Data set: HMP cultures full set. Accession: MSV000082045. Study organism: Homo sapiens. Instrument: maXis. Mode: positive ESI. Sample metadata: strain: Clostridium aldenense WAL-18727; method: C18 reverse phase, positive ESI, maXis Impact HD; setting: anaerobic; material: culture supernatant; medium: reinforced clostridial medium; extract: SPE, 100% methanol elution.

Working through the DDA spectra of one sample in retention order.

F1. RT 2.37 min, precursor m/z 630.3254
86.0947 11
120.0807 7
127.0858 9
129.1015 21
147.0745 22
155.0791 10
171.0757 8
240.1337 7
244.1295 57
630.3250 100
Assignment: C30H44N7O8+; most likely C30H43N7O8 as [M+H]+. No structure assigned. Estimated probability 0.95.
Peak formulas, by exact mass: 120.0807 = C8H10N+ | 127.0858 = C6H11N2O+ | 129.1015 = C6H13N2O+ | 155.0791 = C5H9N5O+• | 171.0757 = C7H11N2O3+ | 240.1337 = C11H18N3O3+ | 630.3250 = C30H44N7O8+ (precursor)
Possible structures for C30H43N7O8 [M+H]+ (probability): NCCCCC(NC(=O)C1CCC(=O)N1)C(=O)NC(Cc1ccccc1)C(=O)N1CCCC1C(=O)NC(CCC(N)=O)C(=O)O (in silico) 15% | other 85%

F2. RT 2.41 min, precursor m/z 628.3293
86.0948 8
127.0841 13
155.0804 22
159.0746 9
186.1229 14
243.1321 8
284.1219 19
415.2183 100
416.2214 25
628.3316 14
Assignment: C27H46N7O10+; most likely C27H45N7O10 as [M+H]+. No structure assigned. Estimated probability 0.97.
Peak formulas, by exact mass: 155.0804 = C7H11N2O2+ | 186.1229 = C8H16N3O2+ | 243.1321 = C11H19N2O4+
Possible structures for C27H45N7O10 [M+H]+ (probability): CCC(C)C(NC(=O)C(CCC(=O)O)NC(=O)CNC(=O)C1CCCN1C(=O)C(NC(=O)C(N)CC(N)=O)C(C)C)C(=O)O (in silico) 8% | CC(C)CC(NC(=O)C(CCC(=O)O)NC(=O)CNC(=O)C1CCCN1C(=O)C(NC(=O)C(N)CC(N)=O)C(C)C)C(=O)O (in silico) 3% | other 89%

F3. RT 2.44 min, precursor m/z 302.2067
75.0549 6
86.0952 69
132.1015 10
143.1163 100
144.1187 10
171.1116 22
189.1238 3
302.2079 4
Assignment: C14H28N3O4+; most likely C14H27N3O4 as [M+H]+. No structure assigned. Estimated probability 0.97.
Peak formulas, by exact mass: 75.0549 = C2H7N2O+ | 86.0952 = C5H12N+ | 132.1015 = C6H14NO2+ | 143.1163 = C7H15N2O+ | 171.1116 = C8H15N2O2+ | 302.2079 = C14H28N3O4+ (precursor)
Possible structures for C14H27N3O4 [M+H]+ (probability): Gly-Ile-Ile, CCC(C)C(NC(=O)C(NC(=O)CN)C(C)CC)C(=O)O 17% | Gly-Leu-Ile, CCC(C)C(NC(=O)C(CC(C)C)NC(=O)CN)C(=O)O 5% | Gly-Ile-Leu, CCC(C)C(NC(=O)CN)C(=O)NC(CC(C)C)C(=O)O 4% | other 74%
